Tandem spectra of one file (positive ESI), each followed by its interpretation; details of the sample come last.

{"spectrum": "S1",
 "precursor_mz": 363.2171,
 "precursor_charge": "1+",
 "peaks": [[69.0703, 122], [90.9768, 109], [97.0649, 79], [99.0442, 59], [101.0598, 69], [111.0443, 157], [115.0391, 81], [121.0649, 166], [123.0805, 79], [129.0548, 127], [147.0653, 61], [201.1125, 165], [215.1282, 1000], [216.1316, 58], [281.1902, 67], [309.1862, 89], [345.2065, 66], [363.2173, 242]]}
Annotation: C21H31O5+; most likely C21H30O5 as [M+H]+. No structure assigned. (p = 0.74). It comes off at 208 s.
Fragment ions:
69.0703 = C5H9+
97.0649 = C6H9O+
99.0442 = C5H7O2+
101.0598 = C5H9O2+
111.0443 = C6H7O2+
115.0391 = C5H7O3+
121.0649 = C8H9O+
123.0805 = C8H11O+
129.0548 = C6H9O3+
147.0653 = C6H11O4+
201.1125 = C10H17O4+
215.1282 = C11H19O4+
281.1902 = C20H25O+ loss of CH6O4
309.1862 = C21H25O2+ loss of 3 H2O
345.2065 = C21H29O4+ loss of H2O
363.2173 = C21H31O5+ precursor

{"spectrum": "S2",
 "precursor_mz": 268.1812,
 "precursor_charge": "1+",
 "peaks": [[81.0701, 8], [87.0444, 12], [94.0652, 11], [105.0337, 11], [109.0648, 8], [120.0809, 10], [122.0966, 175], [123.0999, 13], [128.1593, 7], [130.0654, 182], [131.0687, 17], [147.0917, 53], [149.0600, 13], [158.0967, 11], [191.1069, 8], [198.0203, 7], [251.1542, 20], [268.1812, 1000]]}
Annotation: C17H22N3+; most likely C17H21N3 as [M+H]+. No structure assigned. Class: Benzene and substituted derivatives. (p = 0.94). It comes off at 200 s.
Fragment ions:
81.0701 = C6H9+
94.0652 = C6H8N+
120.0809 = C8H10N+
122.0966 = C8H12N+
130.0654 = C9H8N+
147.0917 = C9H11N2+
158.0967 = C11H12N+
251.1542 = C17H19N2+ loss of NH3
268.1812 = C17H22N3+ precursor

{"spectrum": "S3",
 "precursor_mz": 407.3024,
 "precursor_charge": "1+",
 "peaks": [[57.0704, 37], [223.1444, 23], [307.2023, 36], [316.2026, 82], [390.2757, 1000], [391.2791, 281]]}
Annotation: C22H39N4O3+; most likely C22H35N3O3 as [M+NH4]+. No structure assigned. Class: Benzene and substituted derivatives. (p = 0.85). It comes off at 244 s.
Fragment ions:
390.2757 = C22H36N3O3+ loss of NH3

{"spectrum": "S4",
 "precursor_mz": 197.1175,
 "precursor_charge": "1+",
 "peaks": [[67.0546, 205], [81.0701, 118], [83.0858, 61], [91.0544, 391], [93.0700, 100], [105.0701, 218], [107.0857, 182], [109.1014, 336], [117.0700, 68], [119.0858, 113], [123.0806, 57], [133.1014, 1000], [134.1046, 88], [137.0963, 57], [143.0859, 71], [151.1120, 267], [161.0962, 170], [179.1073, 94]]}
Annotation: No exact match. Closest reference: Lychnopholic acid, C=C1CCC=C(C(=O)O)CC(O)C2C1CC2(C)C ([M+H]+ 251.1642), shifted by -54.0470 (-C4H6). That gives C11H16O3 ([M+H]+). Treat the relationship as a lead only. It comes off at 159 s.
Fragment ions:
67.0546 = C5H7+
91.0544 = C7H7+
93.0700 = C7H9+
105.0701 = C8H9+ loss of C3H8O3
107.0857 = C8H11+ loss of C3H6O3
109.1014 = C8H13+ loss of C3H4O3
117.0700 = C9H9+ loss of C2H8O3
119.0858 = C9H11+ loss of C2H6O3
133.1014 = C10H13+ loss of CH2O2 + H2O
143.0859 = C11H11+ loss of 3 H2O
151.1120 = C10H15O+ loss of CH2O2
161.0962 = C11H13O+ loss of 2 H2O
179.1073 = C11H15O2+ loss of H2O

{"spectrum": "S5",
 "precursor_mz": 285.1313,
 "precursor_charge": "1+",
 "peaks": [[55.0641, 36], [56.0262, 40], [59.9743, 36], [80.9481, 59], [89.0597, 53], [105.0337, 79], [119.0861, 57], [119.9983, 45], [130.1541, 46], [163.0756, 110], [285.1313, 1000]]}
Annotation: C12H22NaO6+; most likely C12H22O6 as [M+Na]+. No structure assigned. This ion alone may not settle the call. (p = 0.92). It comes off at 142 s.
Fragment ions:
89.0597 = C4H9O2+
105.0337 = C7H5O+
119.0861 = C9H11+
163.0756 = C10H11O2+
285.1313 = C12H22NaO6+ precursor

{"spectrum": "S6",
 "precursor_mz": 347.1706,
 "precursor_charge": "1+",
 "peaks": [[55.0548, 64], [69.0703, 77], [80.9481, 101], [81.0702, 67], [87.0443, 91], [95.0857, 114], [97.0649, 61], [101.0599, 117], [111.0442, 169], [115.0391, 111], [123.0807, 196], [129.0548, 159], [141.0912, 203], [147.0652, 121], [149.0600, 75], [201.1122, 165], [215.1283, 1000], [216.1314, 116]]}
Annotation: Ion formula C16H27O8+; adduct and structure open. This ion alone may not settle the call. (p = 0.91). It comes off at 210 s.
Fragment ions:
55.0548 = C4H7+
69.0703 = C5H9+
81.0702 = C6H9+
87.0443 = C4H7O2+
95.0857 = C7H11+
97.0649 = C6H9O+
101.0599 = C5H9O2+
111.0442 = C6H7O2+
115.0391 = C5H7O3+
123.0807 = C8H11O+
129.0548 = C6H9O3+
141.0912 = C8H13O2+
147.0652 = C6H11O4+
149.0600 = C9H9O2+
201.1122 = C10H17O4+
215.1283 = C11H19O4+

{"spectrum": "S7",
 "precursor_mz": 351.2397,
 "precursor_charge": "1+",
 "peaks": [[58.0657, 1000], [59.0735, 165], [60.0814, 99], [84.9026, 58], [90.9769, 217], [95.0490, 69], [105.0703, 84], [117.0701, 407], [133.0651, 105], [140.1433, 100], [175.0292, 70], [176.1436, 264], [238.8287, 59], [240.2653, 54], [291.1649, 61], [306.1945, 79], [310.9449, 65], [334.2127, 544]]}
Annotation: Best formula C18H30N4O3 as [M+H]+; not identified further. It comes off at 221 s.
Fragment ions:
58.0657 = C3H8N+
60.0814 = C3H10N+
95.0490 = C6H7O+
105.0703 = C8H9+
117.0701 = C9H9+
133.0651 = C9H9O+
140.1433 = C9H18N+
176.1436 = C12H18N+
334.2127 = C18H28N3O3+ loss of NH3

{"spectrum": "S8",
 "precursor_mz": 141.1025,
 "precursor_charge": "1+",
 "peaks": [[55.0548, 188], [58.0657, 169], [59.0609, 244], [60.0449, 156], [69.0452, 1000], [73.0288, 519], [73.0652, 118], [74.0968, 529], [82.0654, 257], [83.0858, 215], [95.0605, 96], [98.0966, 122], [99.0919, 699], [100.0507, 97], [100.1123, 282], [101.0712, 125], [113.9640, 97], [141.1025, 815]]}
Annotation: Ion formula C7H13N2O+; adduct and structure open. (p = 0.99). It comes off at 490 s.
Fragment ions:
55.0548 = C4H7+ loss of C3H6N2O
58.0657 = C3H8N+ loss of C4H5NO
59.0609 = C2H7N2+ loss of C5H6O
60.0449 = C2H6NO+ loss of C5H7N
69.0452 = C3H5N2+ loss of C4H8O
73.0652 = C4H9O+ loss of C3H4N2
74.0968 = C4H12N+ loss of C3HNO
82.0654 = C5H8N+ loss of C2H5NO
83.0858 = C6H11+ loss of CH2N2O
95.0605 = C5H7N2+ loss of C2H6O
98.0966 = C6H12N+ loss of HNCO
99.0919 = C5H11N2+ loss of C2H2O
101.0712 = C4H9N2O+ loss of C3H4
141.1025 = C7H13N2O+ precursor

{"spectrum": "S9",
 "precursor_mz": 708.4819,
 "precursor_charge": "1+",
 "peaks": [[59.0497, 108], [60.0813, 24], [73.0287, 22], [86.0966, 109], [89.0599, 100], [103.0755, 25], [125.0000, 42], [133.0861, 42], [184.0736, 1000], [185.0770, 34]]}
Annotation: Ion formula C36H71NO10P+; adduct and structure open. Class: Glycerophospholipids. (p = 0.97). It comes off at 399 s.
Fragment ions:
59.0497 = C3H7O+
86.0966 = C5H12N+
125.0000 = C2H6O4P+
184.0736 = C5H15NO4P+

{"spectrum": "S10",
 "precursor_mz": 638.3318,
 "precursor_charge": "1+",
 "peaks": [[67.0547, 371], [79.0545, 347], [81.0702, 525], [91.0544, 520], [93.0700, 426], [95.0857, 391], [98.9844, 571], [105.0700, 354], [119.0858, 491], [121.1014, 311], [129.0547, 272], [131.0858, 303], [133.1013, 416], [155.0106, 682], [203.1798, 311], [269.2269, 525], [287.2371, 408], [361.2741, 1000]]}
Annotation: Ion formula C29H53NO12P+; adduct and structure open. (p = 0.99). It comes off at 293 s.
Fragment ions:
67.0547 = C5H7+
79.0545 = C6H7+
81.0702 = C6H9+
91.0544 = C7H7+
93.0700 = C7H9+
95.0857 = C7H11+
98.9844 = H4O4P+
105.0700 = C8H9+
119.0858 = C9H11+
121.1014 = C9H13+
129.0547 = C6H9O3+
131.0858 = C10H11+
133.1013 = C10H13+
155.0106 = C3H8O5P+
203.1798 = C15H23+
269.2269 = C20H29+
287.2371 = C20H31O+
361.2741 = C23H37O3+

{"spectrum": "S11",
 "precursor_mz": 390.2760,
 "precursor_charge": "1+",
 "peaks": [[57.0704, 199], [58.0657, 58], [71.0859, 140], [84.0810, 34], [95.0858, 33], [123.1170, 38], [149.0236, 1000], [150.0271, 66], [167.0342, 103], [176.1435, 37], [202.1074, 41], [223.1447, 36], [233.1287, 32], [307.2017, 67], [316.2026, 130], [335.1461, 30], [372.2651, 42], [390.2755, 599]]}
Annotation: Precursor ion composition C22H36N3O3+; no structure assigned. It comes off at 244 s.
Fragment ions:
57.0704 = C4H9+
58.0657 = C3H8N+
71.0859 = C5H11+
149.0236 = C8H5O3+
307.2017 = C17H27N2O3+ loss of C5H9N
316.2026 = C18H26N3O2+ loss of C4H10O
372.2651 = C22H34N3O2+ loss of H2O
390.2755 = C22H36N3O3+ precursor

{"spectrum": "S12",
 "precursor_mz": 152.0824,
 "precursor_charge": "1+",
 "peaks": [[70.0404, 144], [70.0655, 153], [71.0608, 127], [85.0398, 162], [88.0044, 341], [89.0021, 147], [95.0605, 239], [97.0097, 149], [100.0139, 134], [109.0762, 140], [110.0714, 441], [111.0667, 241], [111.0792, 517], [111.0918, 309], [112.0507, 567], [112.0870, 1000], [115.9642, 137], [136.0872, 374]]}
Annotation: Ion formula C7H10N3O+; adduct and structure open. (p = 0.99). It comes off at 459 s.
Fragment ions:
70.0655 = C4H8N+ loss of C3H2N2O
71.0608 = C3H7N2+ loss of C4H3NO
85.0398 = C3H5N2O+ loss of C4H5N
95.0605 = C5H7N2+ loss of C2H3NO
109.0762 = C6H9N2+ loss of HNCO
110.0714 = C5H8N3+ loss of C2H2O
112.0507 = C4H6N3O+ loss of C3H4

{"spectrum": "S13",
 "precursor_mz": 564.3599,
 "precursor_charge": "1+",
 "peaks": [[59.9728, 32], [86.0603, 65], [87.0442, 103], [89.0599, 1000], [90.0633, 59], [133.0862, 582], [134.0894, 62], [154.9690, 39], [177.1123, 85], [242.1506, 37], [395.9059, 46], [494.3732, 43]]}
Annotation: Ion formula C24H54NO13+; adduct and structure open. Class: Organooxygen compounds. (p = 1.00). It comes off at 156 s.
Fragment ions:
87.0442 = C4H7O2+
89.0599 = C4H9O2+
133.0862 = C6H13O3+
177.1123 = C8H17O4+

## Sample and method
Species: Mus musculus
MS platform: Q Exactive
Method: C18 positive mode DDA Q Exactive
Material: serum
Dataset: Maternal Infant Mouse Antibiotics
Keywords: antibiotics, milk
